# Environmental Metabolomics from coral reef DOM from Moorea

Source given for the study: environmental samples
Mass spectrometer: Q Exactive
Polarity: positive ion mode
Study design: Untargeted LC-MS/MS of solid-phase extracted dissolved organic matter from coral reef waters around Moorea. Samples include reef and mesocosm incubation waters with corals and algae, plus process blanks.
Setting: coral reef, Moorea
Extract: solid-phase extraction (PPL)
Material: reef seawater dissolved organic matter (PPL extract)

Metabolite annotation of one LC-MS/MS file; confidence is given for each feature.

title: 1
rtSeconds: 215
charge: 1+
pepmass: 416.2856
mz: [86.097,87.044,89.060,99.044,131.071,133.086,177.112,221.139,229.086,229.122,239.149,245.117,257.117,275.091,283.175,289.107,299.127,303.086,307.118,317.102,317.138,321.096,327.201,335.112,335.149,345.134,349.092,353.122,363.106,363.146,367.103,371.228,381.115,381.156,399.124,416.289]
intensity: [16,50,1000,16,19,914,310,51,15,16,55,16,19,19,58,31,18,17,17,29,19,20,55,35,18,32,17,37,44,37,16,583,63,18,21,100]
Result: Likely formula C18H38O9 ([M+NH4]+, ion C18H42NO9+). Class: Organooxygen compounds. (p = 0.96).
Peak formulas, by exact mass: 87.044 C4H7O2+; 89.060 C4H9O2+; 133.086 C6H13O3+; 177.112 C8H17O4+; 221.139 C10H21O5+; 239.149 C10H23O6+; 283.175 C12H27O7+; 327.201 C14H31O8+ (C4H11NO lost); 371.228 C16H35O9+ (C2H7N lost); 416.289 C18H42NO9+ precursor

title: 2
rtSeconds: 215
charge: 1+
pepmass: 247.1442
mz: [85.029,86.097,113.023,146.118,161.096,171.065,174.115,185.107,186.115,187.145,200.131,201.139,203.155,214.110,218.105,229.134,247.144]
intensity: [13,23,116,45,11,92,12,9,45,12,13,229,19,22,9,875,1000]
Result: Ion formula C14H19N2O2+; adduct and structure open. (p = 1.00).
Peak formulas, by exact mass: 201.139 C13H17N2+ (CH2O2 lost); 229.134 C14H17N2O+ (H2O lost); 247.144 C14H19N2O2+ precursor

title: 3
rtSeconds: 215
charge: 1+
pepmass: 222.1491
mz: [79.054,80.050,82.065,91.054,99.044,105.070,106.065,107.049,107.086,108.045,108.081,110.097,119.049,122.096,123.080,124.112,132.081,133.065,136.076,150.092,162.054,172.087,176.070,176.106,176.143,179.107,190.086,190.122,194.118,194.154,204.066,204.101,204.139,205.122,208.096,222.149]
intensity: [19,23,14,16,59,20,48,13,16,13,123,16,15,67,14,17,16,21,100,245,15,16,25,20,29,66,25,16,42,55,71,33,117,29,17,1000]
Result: Ion formula C13H20NO2+; adduct and structure open. (p = 1.00).
Peak formulas, by exact mass: 79.054 C6H7+; 80.050 C5H6N+; 82.065 C5H8N+; 91.054 C7H7+; 99.044 C5H7O2+; 105.070 C8H9+; 106.065 C7H8N+; 107.049 C7H7O+; 107.086 C8H11+; 108.045 C6H6NO+; 108.081 C7H10N+; 110.097 C7H12N+; 119.049 C8H7O+; 122.096 C8H12N+; 123.080 C8H11O+ (C5H9NO lost); 124.112 C8H14N+ (C5H6O2 lost); 132.081 C9H10N+ (C4H10O2 lost); 133.065 C9H9O+ (C4H11NO lost); 136.076 C8H10NO+ (C5H10O lost); 150.092 C9H12NO+ (C4H8O lost); 176.106 C11H14NO+ (C2H6O lost); 176.143 C12H18N+ (CH2O2 lost); 179.107 C11H15O2+ (C2H5N lost); 190.122 C12H16NO+ (CH4O lost); 194.118 C11H16NO2+ (C2H4 lost); 194.154 C12H20NO+ (CO lost); 204.139 C13H18NO+ (H2O lost); 205.122 C13H17O2+ (NH3 lost); 222.149 C13H20NO2+ precursor

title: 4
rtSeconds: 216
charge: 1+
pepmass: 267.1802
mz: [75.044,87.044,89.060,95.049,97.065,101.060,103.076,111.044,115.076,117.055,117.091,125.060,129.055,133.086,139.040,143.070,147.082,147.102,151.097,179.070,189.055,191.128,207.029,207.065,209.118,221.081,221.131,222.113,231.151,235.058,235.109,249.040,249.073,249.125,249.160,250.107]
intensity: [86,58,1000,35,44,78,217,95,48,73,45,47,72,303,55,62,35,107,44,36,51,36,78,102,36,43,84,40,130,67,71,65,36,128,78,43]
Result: Likely formula C12H26O6 ([M+H]+, ion C12H27O6+). Class: Organooxygen compounds. (p = 0.96).
Peak formulas, by exact mass: 75.044 C3H7O2+; 87.044 C4H7O2+; 89.060 C4H9O2+; 97.065 C6H9O+; 101.060 C5H9O2+; 103.076 C5H11O2+; 111.044 C6H7O2+; 115.076 C6H11O2+; 117.055 C5H9O3+; 117.091 C6H13O2+; 125.060 C7H9O2+; 129.055 C6H9O3+; 133.086 C6H13O3+; 143.070 C7H11O3+; 147.102 C7H15O3+; 151.097 C6H15O4+

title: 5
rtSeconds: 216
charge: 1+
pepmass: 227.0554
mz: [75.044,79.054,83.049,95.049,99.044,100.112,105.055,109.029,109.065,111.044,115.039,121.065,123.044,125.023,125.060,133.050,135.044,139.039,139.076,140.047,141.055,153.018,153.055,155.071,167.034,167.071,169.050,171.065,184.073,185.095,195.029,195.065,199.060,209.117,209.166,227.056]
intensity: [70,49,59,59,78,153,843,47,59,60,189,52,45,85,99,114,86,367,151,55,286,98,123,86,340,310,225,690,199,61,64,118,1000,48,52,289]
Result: Ion formula C10H11O6+; adduct and structure open. (p = 0.99).
Peak formulas, by exact mass: 75.044 C3H7O2+; 79.054 C6H7+; 83.049 C5H7O+; 95.049 C6H7O+; 99.044 C5H7O2+; 109.029 C6H5O2+; 109.065 C7H9O+; 111.044 C6H7O2+; 115.039 C5H7O3+; 121.065 C8H9O+; 123.044 C7H7O2+; 125.023 C6H5O3+; 125.060 C7H9O2+; 135.044 C8H7O2+ (C2H4O4 lost); 139.039 C7H7O3+ (C3H4O3 lost); 139.076 C8H11O2+ (C2O4 lost); 141.055 C7H9O3+ (C3H2O3 lost); 153.018 C7H5O4+ (C3H6O2 lost); 153.055 C8H9O3+ (C2H2O3 lost); 155.071 C8H11O3+ (C2O3 lost); 167.034 C8H7O4+ (C2H4O2 lost); 169.050 C8H9O4+ (C2H2O2 lost); 171.065 C8H11O4+ (C2O2 lost); 195.029 C9H7O5+ (CH4O lost); 199.060 C9H11O5+ (CO lost); 227.056 C10H11O6+ precursor

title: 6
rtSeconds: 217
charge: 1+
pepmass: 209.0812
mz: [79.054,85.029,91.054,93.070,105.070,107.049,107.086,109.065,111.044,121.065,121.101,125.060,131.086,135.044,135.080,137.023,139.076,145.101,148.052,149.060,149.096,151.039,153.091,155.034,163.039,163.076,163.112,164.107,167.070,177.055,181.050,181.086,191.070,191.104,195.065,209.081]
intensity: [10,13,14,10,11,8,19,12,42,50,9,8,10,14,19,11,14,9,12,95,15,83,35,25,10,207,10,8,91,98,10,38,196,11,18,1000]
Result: Ion formula C11H13O4+; adduct and structure open. (p = 1.00).
Peak formulas, by exact mass: 79.054 C6H7+; 85.029 C4H5O2+; 91.054 C7H7+; 93.070 C7H9+; 105.070 C8H9+; 107.086 C8H11+; 109.065 C7H9O+; 111.044 C6H7O2+ (C5H6O2 lost); 121.065 C8H9O+ (C3H4O3 lost); 121.101 C9H13+ (C2O4 lost); 135.044 C8H7O2+ (C3H6O2 lost); 135.080 C9H11O+ (C2H2O3 lost); 137.023 C7H5O3+ (C4H8O lost); 139.076 C8H11O2+ (C3H2O2 lost); 149.060 C9H9O2+ (C2H4O2 lost); 151.039 C8H7O3+ (C3H6O lost); 153.091 C9H13O2+ (C2O2 lost); 155.034 C7H7O4+ (C4H6 lost); 163.039 C9H7O3+ (C2H6O lost); 163.076 C10H11O2+ (CH2O2 lost); 167.070 C9H11O3+ (C2H2O lost); 177.055 C10H9O3+ (CH4O lost); 181.050 C9H9O4+ (C2H4 lost); 181.086 C10H13O3+ (CO lost); 191.070 C11H11O3+ (H2O lost); 195.065 C10H11O4+ (CH2 lost); 209.081 C11H13O4+ precursor

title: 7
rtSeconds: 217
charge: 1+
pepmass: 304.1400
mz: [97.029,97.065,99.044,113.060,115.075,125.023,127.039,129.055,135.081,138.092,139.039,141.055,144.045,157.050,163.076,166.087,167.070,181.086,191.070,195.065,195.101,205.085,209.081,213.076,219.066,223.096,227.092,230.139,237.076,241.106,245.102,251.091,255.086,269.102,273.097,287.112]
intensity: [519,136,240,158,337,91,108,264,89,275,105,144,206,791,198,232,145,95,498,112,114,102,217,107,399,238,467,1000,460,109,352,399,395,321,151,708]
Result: Ion formula C13H22NO7+; adduct and structure open. (p = 0.98).
Peak formulas, by exact mass: 97.029 C5H5O2+; 97.065 C6H9O+; 99.044 C5H7O2+; 113.060 C6H9O2+; 115.075 C6H11O2+; 125.023 C6H5O3+; 127.039 C6H7O3+; 129.055 C6H9O3+; 135.081 C9H11O+; 139.039 C7H7O3+; 141.055 C7H9O3+; 157.050 C7H9O4+; 163.076 C10H11O2+; 166.087 C9H12NO2+; 167.070 C9H11O3+; 181.086 C10H13O3+; 191.070 C11H11O3+; 195.065 C10H11O4+; 195.101 C11H15O3+; 205.085 C12H13O3+ (CH9NO4 lost); 209.081 C11H13O4+ (C2H9NO3 lost); 213.076 C10H13O5+ (C3H9NO2 lost); 219.066 C12H11O4+ (CH11NO3 lost); 223.096 C12H15O4+ (CH7NO3 lost); 227.092 C11H15O5+ (C2H7NO2 lost); 230.139 C11H20NO4+ (C2H2O3 lost); 237.076 C12H13O5+ (CH9NO2 lost); 245.102 C11H17O6+ (C2H5NO lost); 251.091 C13H15O5+ (2 H2O + NH3 lost); 255.086 C12H15O6+ (CH7NO lost); 269.102 C13H17O6+ (H2O + NH3 lost); 273.097 C12H17O7+ (CH5N lost); 287.112 C13H19O7+ (NH3 lost)

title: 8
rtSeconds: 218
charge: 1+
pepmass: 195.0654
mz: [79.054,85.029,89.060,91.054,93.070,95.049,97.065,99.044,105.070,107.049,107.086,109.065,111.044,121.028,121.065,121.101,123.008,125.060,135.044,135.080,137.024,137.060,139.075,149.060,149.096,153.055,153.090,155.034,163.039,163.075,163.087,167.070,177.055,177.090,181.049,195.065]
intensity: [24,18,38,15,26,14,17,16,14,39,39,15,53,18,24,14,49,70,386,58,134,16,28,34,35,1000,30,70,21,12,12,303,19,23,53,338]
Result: Ion formula C10H11O4+; adduct and structure open. (p = 1.00).
Peak formulas, by exact mass: 111.044 C6H7O2+ (C4H4O2 lost); 125.060 C7H9O2+ (C3H2O2 lost); 135.044 C8H7O2+ (C2H4O2 lost); 137.024 C7H5O3+ (C3H6O lost); 153.055 C8H9O3+ (C2H2O lost); 155.034 C7H7O4+ (C3H4 lost); 167.070 C9H11O3+ (CO lost); 181.049 C9H9O4+ (CH2 lost); 195.065 C10H11O4+ precursor

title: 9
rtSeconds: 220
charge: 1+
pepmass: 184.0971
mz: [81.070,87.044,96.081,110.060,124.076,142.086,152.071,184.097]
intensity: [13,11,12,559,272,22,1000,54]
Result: Likely formula C9H13NO3 ([M+H]+, ion C9H14NO3+). (p = 0.81).
Peak formulas, by exact mass: 110.060 C6H8NO+ (C3H6O2 lost); 124.076 C7H10NO+ (C2H4O2 lost); 152.071 C8H10NO2+ (CH4O lost); 184.097 C9H14NO3+ precursor

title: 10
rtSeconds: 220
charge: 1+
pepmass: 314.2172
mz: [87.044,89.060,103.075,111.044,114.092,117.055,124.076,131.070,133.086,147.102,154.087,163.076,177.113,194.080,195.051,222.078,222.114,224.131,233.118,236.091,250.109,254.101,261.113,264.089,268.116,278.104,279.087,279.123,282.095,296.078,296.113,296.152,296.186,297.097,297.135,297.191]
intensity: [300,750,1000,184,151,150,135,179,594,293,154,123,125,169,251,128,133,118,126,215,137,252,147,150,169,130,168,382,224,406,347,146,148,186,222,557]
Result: Likely formula C13H28O7 ([M+NH4]+, ion C13H32NO7+). (p = 0.93).
Peak formulas, by exact mass: 87.044 C4H7O2+; 89.060 C4H9O2+; 103.075 C5H11O2+; 111.044 C6H7O2+; 117.055 C5H9O3+; 131.070 C6H11O3+; 133.086 C6H13O3+; 147.102 C7H15O3+; 154.087 C8H12NO2+; 163.076 C10H11O2+; 297.191 C13H29O7+ (NH3 lost)
Candidates for C13H28O7 [M+NH4]+, with the chance of each: hexaethylene glycol monomethyl ether, COCCOCCOCCOCCOCCOCCO (46%); other (54%)

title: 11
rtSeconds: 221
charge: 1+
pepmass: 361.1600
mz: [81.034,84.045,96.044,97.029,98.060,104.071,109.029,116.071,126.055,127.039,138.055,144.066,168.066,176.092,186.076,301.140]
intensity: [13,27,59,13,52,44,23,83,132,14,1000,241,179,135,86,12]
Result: Best ion formula, uncertain: C15H25N2O8+. (p = 0.62).
Peak formulas, by exact mass: 96.044 C5H6NO+; 98.060 C5H8NO+; 104.071 C4H10NO2+; 116.071 C5H10NO2+; 126.055 C6H8NO2+; 138.055 C7H8NO2+; 144.066 C6H10NO3+; 168.066 C8H10NO3+; 176.092 C7H14NO4+; 186.076 C8H12NO4+
Candidates, with the chance of each: COC(=O)C(C)NC(=O)C(C)OC1C(O)C2COC(O2)C1NC(C)=O as [M+H]+ (in silico) (9%); COC(=O)C(C)NC(=O)C(C)OC1C(O)C(CO)OC(O)C1NC(C)=O as [M+H-H2O]+ (in silico) (4%); other (87%)

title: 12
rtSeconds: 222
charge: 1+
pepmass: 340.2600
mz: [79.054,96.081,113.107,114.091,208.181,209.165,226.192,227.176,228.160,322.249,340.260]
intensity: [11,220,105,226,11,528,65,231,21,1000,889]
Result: Ion formula C18H34N3O3+; adduct and structure open. Class: Lactams. (p = 0.99).
Peak formulas, by exact mass: 96.081 C6H10N+; 113.107 C6H13N2+; 114.091 C6H12NO+; 209.165 C12H21N2O+; 226.192 C12H24N3O+; 227.176 C12H23N2O2+; 322.249 C18H32N3O2+ (H2O lost); 340.260 C18H34N3O3+ precursor

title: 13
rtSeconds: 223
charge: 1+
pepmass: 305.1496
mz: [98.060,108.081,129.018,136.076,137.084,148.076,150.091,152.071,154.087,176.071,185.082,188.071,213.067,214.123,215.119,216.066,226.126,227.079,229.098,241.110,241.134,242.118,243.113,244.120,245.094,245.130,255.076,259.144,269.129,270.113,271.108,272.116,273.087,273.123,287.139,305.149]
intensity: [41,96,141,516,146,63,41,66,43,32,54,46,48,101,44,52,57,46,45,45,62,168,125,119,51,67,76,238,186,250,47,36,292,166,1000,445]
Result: Likely formula C16H20N2O4 ([M+H]+, ion C16H21N2O4+). (p = 0.82).
Peak formulas, by exact mass: 98.060 C5H8NO+; 108.081 C7H10N+; 129.018 C5H5O4+; 136.076 C8H10NO+; 137.084 C8H11NO+•; 148.076 C9H10NO+; 150.091 C9H12NO+; 152.071 C8H10NO2+; 154.087 C8H12NO2+; 185.082 C9H13O4+; 188.071 C11H10NO2+; 214.123 C14H16NO+ (C2H5NO3 lost); 215.119 C13H15N2O+ (C3H6O3 lost); 216.066 C12H10NO3+ (C4H11NO lost); 229.098 C13H13N2O2+ (C3H8O2 lost); 241.134 C15H17N2O+ (CH2O2 + H2O lost); 242.118 C15H16NO2+ (CH5NO2 lost); 243.113 C14H15N2O2+ (C2H6O2 lost); 244.120 C14H16N2O2+•; 259.144 C15H19N2O2+ (CH2O2 lost); 269.129 C16H17N2O2+ (2 H2O lost); 270.113 C16H16NO3+ (H2O + NH3 lost); 271.108 C15H15N2O3+ (CH6O lost); 273.123 C15H17N2O3+ (CH4O lost); 287.139 C16H19N2O3+ (H2O lost); 305.149 C16H21N2O4+ precursor

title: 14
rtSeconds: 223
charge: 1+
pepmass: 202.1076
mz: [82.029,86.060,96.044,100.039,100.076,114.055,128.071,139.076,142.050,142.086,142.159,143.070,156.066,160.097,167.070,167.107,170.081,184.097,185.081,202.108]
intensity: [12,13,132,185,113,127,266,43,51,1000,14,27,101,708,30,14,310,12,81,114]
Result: Ion formula C9H16NO4+; adduct and structure open. (p = 1.00).
Peak formulas, by exact mass: 96.044 C5H6NO+; 100.039 C4H6NO2+; 100.076 C5H10NO+; 114.055 C5H8NO2+ (C4H8O2 lost); 128.071 C6H10NO2+ (C3H6O2 lost); 139.076 C8H11O2+ (CH5NO2 lost); 142.050 C6H8NO3+ (C3H8O lost); 142.086 C7H12NO2+ (C2H4O2 lost); 156.066 C7H10NO3+ (C2H6O lost); 160.097 C7H14NO3+ (C2H2O lost); 170.081 C8H12NO3+ (CH4O lost); 185.081 C9H13O4+ (NH3 lost); 202.108 C9H16NO4+ precursor

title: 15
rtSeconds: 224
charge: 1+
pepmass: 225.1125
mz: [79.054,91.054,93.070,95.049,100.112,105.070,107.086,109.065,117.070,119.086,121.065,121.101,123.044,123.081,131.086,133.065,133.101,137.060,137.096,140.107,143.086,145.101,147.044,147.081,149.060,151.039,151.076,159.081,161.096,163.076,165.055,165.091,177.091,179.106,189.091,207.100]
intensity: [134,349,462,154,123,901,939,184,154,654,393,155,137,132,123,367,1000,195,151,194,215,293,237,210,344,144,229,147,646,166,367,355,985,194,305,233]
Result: Likely formula C12H16O4 ([M+H]+, ion C12H17O4+). (p = 0.96).
Peak formulas, by exact mass: 79.054 C6H7+; 91.054 C7H7+; 93.070 C7H9+; 95.049 C6H7O+; 105.070 C8H9+; 107.086 C8H11+; 109.065 C7H9O+; 117.070 C9H9+; 119.086 C9H11+; 121.065 C8H9O+; 121.101 C9H13+; 123.044 C7H7O2+; 123.081 C8H11O+; 133.065 C9H9O+ (C3H8O3 lost); 133.101 C10H13+ (C2H4O4 lost); 137.060 C8H9O2+ (C4H8O2 lost); 137.096 C9H13O+ (C3H4O3 lost); 143.086 C11H11+ (CH6O4 lost); 147.044 C9H7O2+ (C3H10O2 lost); 147.081 C10H11O+ (C2H6O3 lost); 149.060 C9H9O2+ (C3H8O2 lost); 151.039 C8H7O3+ (C4H10O lost); 151.076 C9H11O2+ (C3H6O2 lost); 159.081 C11H11O+ (CH6O3 lost); 161.096 C11H13O+ (CH2O2 + H2O lost); 163.076 C10H11O2+ (C2H6O2 lost); 165.055 C9H9O3+ (C3H8O lost); 165.091 C10H13O2+ (C2H4O2 lost); 177.091 C11H13O2+ (CH4O2 lost); 179.106 C11H15O2+ (CH2O2 lost); 189.091 C12H13O2+ (2 H2O lost)

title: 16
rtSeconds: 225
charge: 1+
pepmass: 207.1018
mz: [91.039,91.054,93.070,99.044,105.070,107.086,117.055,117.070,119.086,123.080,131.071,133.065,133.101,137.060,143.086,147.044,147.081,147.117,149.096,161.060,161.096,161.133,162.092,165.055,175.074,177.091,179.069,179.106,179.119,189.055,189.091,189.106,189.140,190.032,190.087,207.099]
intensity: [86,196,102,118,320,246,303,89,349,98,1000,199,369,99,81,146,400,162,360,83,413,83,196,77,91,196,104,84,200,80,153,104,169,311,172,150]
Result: Ion formula C12H15O3+; adduct and structure open. (p = 0.99).
Peak formulas, by exact mass: 91.039 C3H7O3+; 91.054 C7H7+; 93.070 C7H9+; 99.044 C5H7O2+; 105.070 C8H9+; 107.086 C8H11+; 117.055 C5H9O3+ (C7H6 lost); 117.070 C9H9+ (C3H6O3 lost); 119.086 C9H11+ (C3H4O3 lost); 123.080 C8H11O+ (C4H4O2 lost); 131.071 C6H11O3+ (C6H4 lost); 133.065 C9H9O+ (C3H6O2 lost); 133.101 C10H13+ (C2H2O3 lost); 137.060 C8H9O2+ (C4H6O lost); 143.086 C11H11+ (CH2O2 + H2O lost); 147.044 C9H7O2+ (C3H8O lost); 147.081 C10H11O+ (C2H4O2 lost); 149.096 C10H13O+ (C2H2O2 lost); 161.060 C10H9O2+ (C2H6O lost); 161.096 C11H13O+ (CH2O2 lost); 165.055 C9H9O3+ (C3H6 lost); 177.091 C11H13O2+ (CH2O lost); 179.106 C11H15O2+ (CO lost); 189.091 C12H13O2+ (H2O lost); 207.099 C12H15O3+ precursor

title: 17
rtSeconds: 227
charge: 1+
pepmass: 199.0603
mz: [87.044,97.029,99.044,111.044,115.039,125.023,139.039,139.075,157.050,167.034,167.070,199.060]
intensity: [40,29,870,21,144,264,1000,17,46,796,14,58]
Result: Ion formula C9H11O5+; adduct and structure open. (p = 1.00).
Peak formulas, by exact mass: 87.044 C4H7O2+; 99.044 C5H7O2+; 115.039 C5H7O3+ (C4H4O2 lost); 125.023 C6H5O3+ (C3H6O2 lost); 139.039 C7H7O3+ (C2H4O2 lost); 157.050 C7H9O4+ (C2H2O lost); 167.034 C8H7O4+ (CH4O lost); 199.060 C9H11O5+ precursor

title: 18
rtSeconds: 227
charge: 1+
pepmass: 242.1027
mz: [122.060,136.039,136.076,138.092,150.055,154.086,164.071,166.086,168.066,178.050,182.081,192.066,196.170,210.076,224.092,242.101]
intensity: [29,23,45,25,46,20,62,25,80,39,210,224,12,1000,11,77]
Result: Likely formula C11H15NO5 ([M+H]+, ion C11H16NO5+). (p = 0.89).
Peak formulas, by exact mass: 136.076 C8H10NO+; 150.055 C8H8NO2+ (C3H8O3 lost); 164.071 C9H10NO2+ (C2H6O3 lost); 168.066 C8H10NO3+ (C3H6O2 lost); 182.081 C9H12NO3+ (C2H4O2 lost); 192.066 C10H10NO3+ (CH6O2 lost); 210.076 C10H12NO4+ (CH4O lost); 242.101 C11H16NO5+ precursor
